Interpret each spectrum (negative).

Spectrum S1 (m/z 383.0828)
s (>30%) at m/z 191.056 [C7H11O6-].
w (<10%) at m/z 85.030 [C4H5O2-]	192.060	93.034	127.040	87.009	59.014	159.030	71.014	173.045	109.029.
Interpretation: Tentative composition C13H19O13-. Collision energy 27.5.

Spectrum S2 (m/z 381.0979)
s (>30%) at m/z 381.098 [C21H17O7- precursor].
m (10-30%) at m/z 215.071 [C13H11O3-]	243.066 [C14H11O4-]	125.024 [C6H5O3-]	337.108 [C20H17O5- (CO2 lost)].
w (<10%) at m/z 187.076 [C12H11O2-]	137.025 [C7H5O3-]	186.032 [C11H6O3-•]	165.019 [C8H5O4-]	295.098 [C18H15O4- (C3H2O3 lost)]	57.034 [C3H5O-]	174.033 [C10H6O3-•]	313.108	83.014 [C4H3O2-]	225.056 [C14H9O3-]	297.076 [C17H13O5- (C4H4O2 lost)]	227.108	109.030 [C6H5O2-]	216.075	172.053	199.040 [C12H7O3-]	161.024 [C9H5O3-].
Interpretation: C21H17O7-; most likely C21H18O7 as [M-H]-. No structure assigned. Collision energy 27.5.

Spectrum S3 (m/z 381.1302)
s (>30%) at m/z 261.088 [C13H13N2O4-]	181.077 [C12H9N2-].
m (10-30%) at m/z 199.088 [C12H11N2O-]	243.077 [C13H11N2O3-]	381.130 [C17H21N2O8- precursor]	167.061 [C11H7N2-].
w (<10%) at m/z 173.072 [C10H9N2O-]	262.091	171.093 [C11H11N2-]	132.046 [C8H6NO-]	144.045 [C9H6NO-]	160.040 [C9H6NO2-]	156.069	157.077 [C10H9N2-]	201.067 [C11H9N2O2-]	116.051 [C8H6N-]	197.072 [C12H9N2O-]	217.099	169.077	363.120	59.014	226.051.
Interpretation: C17H21N2O8-; most likely C17H22N2O8 as [M-H]-. No structure assigned. Collision energy 27.5.
Possible structures for C17H22N2O8 [M-H]- (probability): NC(Cc1c(C2(O)OC(CO)C(O)C(O)C2O)[nH]c2ccccc12)C(=O)O 0.16; something else 0.84

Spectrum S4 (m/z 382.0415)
s (>30%) at m/z 61.988	193.014 [C9H5O5-].
m (10-30%) at m/z 125.024 [C6H5O3-].
w (<10%) at m/z 319.046	175.004	301.035	151.004	178.998	133.070	173.046	153.019 [C7H5O4-]	59.014 [C2H3O2-]	57.035 [C3H5O-]	87.009	123.009	191.035	93.035	124.017	215.036	194.019	257.047	137.025.
Interpretation: Level 4: C15H12NO11-. Collision energy 27.5.

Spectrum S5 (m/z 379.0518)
s (>30%) at m/z 112.988 [C4HO4-]	173.009 [C6H5O6-]	142.999 [C5H3O5-]	71.014 [C3H3O2-]	99.009 [C4H3O3-]	59.014 [C2H3O2-]	129.019 [C5H5O4-].
m (10-30%) at m/z 319.088	89.024 [C3H5O3-]	111.009 [C5H3O3-]	217.002	72.993 [C2HO3-]	220.996	205.035 [C7H9O7-]	75.009 [C2H3O3-]	115.004 [C4H3O4-]	87.009 [C3H3O3-].
w (<10%) at m/z 101.025 [C4H5O3-]	124.988	341.106	317.334	175.024 [C6H7O6-].
Interpretation: Formula only (level 4): C13H16O13, [M-H]-. Collision energy 27.5.

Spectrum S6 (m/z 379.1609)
s (>30%) at m/z 59.014 [C2H3O2-].
w (<10%) at m/z 88.988 [C2HO4-]	101.025 [C4H5O3-]	71.014 [C3H3O2-]	89.024 [C3H5O3-]	113.024	73.029	265.094	379.161 [C16H27O10- precursor]	119.035	85.030	161.046	60.993	60.017	179.056	319.141.
Interpretation: Composition C16H27O10-; not identified further. Likely class: Fatty Acyls. Collision energy 27.5.

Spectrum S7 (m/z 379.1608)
s (>30%) at m/z 59.014 [C2H3O2-]	379.161 [C16H27O10- precursor]	89.024 [C3H5O3-]	99.009 [C4H3O3-]	71.014 [C3H3O2-]	113.025 [C5H5O3-]	191.056 [C7H11O6-]	149.046 [C5H9O5-].
m (10-30%) at m/z 101.024 [C4H5O3-]	73.030 [C3H5O2-]	161.046 [C6H9O5-]	119.035 [C4H7O4-]	85.030 [C4H5O2-]	199.098 [C10H15O4-]	131.035 [C5H7O4-].
w (<10%) at m/z 217.108 [C10H17O5-]	155.108 [C9H15O2-]	179.056 [C6H11O6-]	95.014 [C5H3O2-]	233.066	265.093 [C10H17O8-]	157.086 [C8H13O3-].
Interpretation: Composition C16H27O10-; not identified further. Likely class: Fatty Acyls. Collision energy 27.5.

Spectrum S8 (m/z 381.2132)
s (>30%) at m/z 59.014 [C2H3O2-].
m (10-30%) at m/z 321.192 [C15H29O7- (C2H4O2 lost)].
w (<10%) at m/z 71.014 [C3H3O2-]	101.024	161.045	85.030	93.035	73.030	113.025	173.046	61.988	60.017	83.014	89.025.
Interpretation: Tentative composition C17H33O9-. Collision energy 27.5.

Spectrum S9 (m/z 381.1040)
s (>30%) at m/z 267.072 [C9H15O9-]	113.024 [C5H5O3-].
m (10-30%) at m/z 71.014 [C3H3O2-]	85.029 [C4H5O2-]	59.014 [C2H3O2-]	131.035 [C5H7O4-].
w (<10%) at m/z 75.009 [C2H3O3-]	87.045 [C4H7O2-]	87.009 [C3H3O3-]	381.102 [C14H21O12- precursor]	89.024 [C3H5O3-]	99.009 [C4H3O3-]	268.075	249.062 [C9H13O8-]	95.014 [C5H3O2-]	61.988	267.105	72.993	101.024	103.003	129.019	57.034.
Interpretation: Composition C14H21O12-; not identified further. Collision energy 27.5.

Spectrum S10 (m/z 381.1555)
s (>30%) at m/z 205.123 [C13H17O2-]	149.046 [C5H9O5-]	161.134 [C12H17-]	249.113 [C14H17O4-].
m (10-30%) at m/z 89.024 [C3H5O3-]	381.155 [C19H25O8- precursor].
w (<10%) at m/z 99.045 [C5H7O2-]	59.014 [C2H3O2-]	206.126	131.035 [C5H7O4-]	250.116	73.029 [C3H5O2-]	71.014 [C3H3O2-]	162.137	87.009 [C3H3O3-]	81.071 [C6H9-]	85.029	103.040	57.034	93.035	191.056	137.024.
Interpretation: C19H25O8-; most likely C19H26O8 as [M-H]-. No structure assigned. Collision energy 27.5.

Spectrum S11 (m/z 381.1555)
s (>30%) at m/z 205.123 [C13H17O2-]	149.046 [C5H9O5-]	249.113 [C14H17O4-]	161.134 [C12H17-].
m (10-30%) at m/z 89.024 [C3H5O3-]	381.154 [C19H25O8- precursor]	59.014 [C2H3O2-].
w (<10%) at m/z 206.127	71.014 [C3H3O2-]	131.035 [C5H7O4-]	93.035 [C6H5O-]	73.029 [C3H5O2-]	57.034 [C3H5O-]	250.118	173.045 [C7H9O5-]	87.009 [C3H3O3-]	99.045 [C5H7O2-]	101.024	113.024	81.071	137.024	187.112.
Interpretation: C19H25O8-; most likely C19H26O8 as [M-H]-. No structure assigned. Collision energy 27.5.

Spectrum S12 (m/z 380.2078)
s (>30%) at m/z 61.988.
w (<10%) at m/z 59.014 [C2H3O2-]	336.095	125.025 [C6H5O3-]	243.066	70.063	215.071	337.107	308.102	294.086	280.107	297.073	126.027	244.887	246.837.
Interpretation: Composition C20H30NO6-; not identified further. Collision energy 27.5.

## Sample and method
Source given for the study: Biancaea decapetala
Acquired on: Q Exactive
Data set: Reference metabolome of Biancaea decapetala, several tissues, redundant spectra removed
